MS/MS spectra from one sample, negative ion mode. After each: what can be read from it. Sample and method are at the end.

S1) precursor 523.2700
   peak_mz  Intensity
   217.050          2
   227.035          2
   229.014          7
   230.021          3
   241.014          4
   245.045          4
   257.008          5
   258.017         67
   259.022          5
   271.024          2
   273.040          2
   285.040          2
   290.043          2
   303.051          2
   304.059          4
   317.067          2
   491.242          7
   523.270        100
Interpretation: C31H39O7-; most likely C31H40O7 as [M-H]-. No structure assigned. CE 27.5.
Peak formulas, by exact mass: 245.045 = C13H9O5-; 523.270 = C31H39O7- precursor

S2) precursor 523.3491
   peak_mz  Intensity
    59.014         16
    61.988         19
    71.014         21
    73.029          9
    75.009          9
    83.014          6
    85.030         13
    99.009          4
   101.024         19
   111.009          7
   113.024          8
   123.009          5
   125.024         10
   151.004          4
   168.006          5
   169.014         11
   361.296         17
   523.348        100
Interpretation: The ion is C26H51O10-. Class: Fatty Acyls. CE 27.5.
Peak formulas, by exact mass: 59.014 = C2H3O2-; 71.014 = C3H3O2-; 73.029 = C3H5O2-; 75.009 = C2H3O3-; 83.014 = C4H3O2-; 85.030 = C4H5O2-; 99.009 = C4H3O3-; 101.024 = C4H5O3-; 111.009 = C5H3O3-; 113.024 = C5H5O3-; 125.024 = C6H5O3-; 168.006 = C7H4O5-•; 169.014 = C7H5O5-; 361.296 = C20H41O5-; 523.348 = C26H51O10- precursor

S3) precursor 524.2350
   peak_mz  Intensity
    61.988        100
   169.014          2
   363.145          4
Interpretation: Precursor ion composition C22H38NO13-; no structure assigned. CE 27.5.
Peak formulas, by exact mass: 363.145 = C19H23O7-

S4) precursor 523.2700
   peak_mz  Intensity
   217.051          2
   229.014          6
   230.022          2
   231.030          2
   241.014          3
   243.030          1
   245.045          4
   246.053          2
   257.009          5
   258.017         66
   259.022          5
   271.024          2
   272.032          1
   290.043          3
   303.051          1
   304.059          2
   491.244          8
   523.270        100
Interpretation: C31H39O7-; most likely C31H40O7 as [M-H]-. No structure assigned. CE 27.5.
Peak formulas, by exact mass: 245.045 = C13H9O5-; 491.244 = C30H35O6- loss of CH4O; 523.270 = C31H39O7- precursor

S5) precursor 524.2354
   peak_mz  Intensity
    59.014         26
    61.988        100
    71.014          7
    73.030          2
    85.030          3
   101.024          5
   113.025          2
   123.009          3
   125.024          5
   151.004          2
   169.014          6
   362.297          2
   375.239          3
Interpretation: The ion is best explained as C22H38NO13-. CE 27.5.
Peak formulas, by exact mass: 59.014 = C2H3O2-; 71.014 = C3H3O2-; 101.024 = C4H5O3-; 125.024 = C6H5O3-; 169.014 = C7H5O5-

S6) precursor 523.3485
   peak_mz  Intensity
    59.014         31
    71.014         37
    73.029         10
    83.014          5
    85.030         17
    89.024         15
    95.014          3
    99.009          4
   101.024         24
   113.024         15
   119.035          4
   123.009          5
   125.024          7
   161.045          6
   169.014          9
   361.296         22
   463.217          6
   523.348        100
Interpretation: C26H51O10-; most likely C26H52O10 as [M-H]-. No structure assigned. Class: Fatty Acyls. CE 27.5.
Peak formulas, by exact mass: 59.014 = C2H3O2-; 71.014 = C3H3O2-; 73.029 = C3H5O2-; 83.014 = C4H3O2-; 85.030 = C4H5O2-; 89.024 = C3H5O3-; 95.014 = C5H3O2-; 99.009 = C4H3O3-; 101.024 = C4H5O3-; 113.024 = C5H5O3-; 119.035 = C4H7O4-; 125.024 = C6H5O3-; 161.045 = C6H9O5-; 169.014 = C7H5O5-; 361.296 = C20H41O5-; 523.348 = C26H51O10- precursor

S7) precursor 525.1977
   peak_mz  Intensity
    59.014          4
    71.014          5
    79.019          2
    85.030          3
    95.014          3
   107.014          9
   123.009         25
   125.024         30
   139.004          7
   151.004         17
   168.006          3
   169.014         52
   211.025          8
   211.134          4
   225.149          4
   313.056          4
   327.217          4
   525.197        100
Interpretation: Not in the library, but it fragments like Eucalmaidin B (CC(C)(O)C1CC=C(C(=O)OCC2OC(Oc3c(O)cc(C(=O)O)cc3O)C(O)C(O)C2O)CC1) offset by +28.0313 = +C2H4. Ion C25H33O12-, neutral C25H34O12. CE 27.5.
Peak formulas, by exact mass: 59.014 = C2H3O2-; 71.014 = C3H3O2-; 79.019 = C5H3O-; 85.030 = C4H5O2-; 95.014 = C5H3O2-; 125.024 = C6H5O3-; 169.014 = C7H5O5-; 211.025 = C9H7O6-; 211.134 = C12H19O3-; 225.149 = C13H21O3-; 313.056 = C13H13O9-; 525.197 = C25H33O12- precursor

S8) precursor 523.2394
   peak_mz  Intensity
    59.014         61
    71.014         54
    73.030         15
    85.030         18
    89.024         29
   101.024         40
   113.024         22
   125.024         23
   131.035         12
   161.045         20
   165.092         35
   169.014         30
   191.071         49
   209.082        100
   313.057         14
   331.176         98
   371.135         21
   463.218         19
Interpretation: The ion is C23H39O13-. CE 27.5.
Peak formulas, by exact mass: 59.014 = C2H3O2-; 71.014 = C3H3O2-; 73.030 = C3H5O2-; 85.030 = C4H5O2-; 89.024 = C3H5O3-; 101.024 = C4H5O3-; 113.024 = C5H5O3-; 125.024 = C6H5O3-; 131.035 = C5H7O4-; 161.045 = C6H9O5-; 165.092 = C10H13O2-; 169.014 = C7H5O5-; 191.071 = C11H11O3-; 209.082 = C11H13O4-; 331.176 = C16H27O7-; 463.218 = C21H35O11- loss of C2H4O2

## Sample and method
Species named by the depositors: Toxicodendron succedaneum
Mass spectrometer: Q Exactive
Study: Reference metabolome of Toxicodendron succedaneum, several tissues, redundant spectra removed
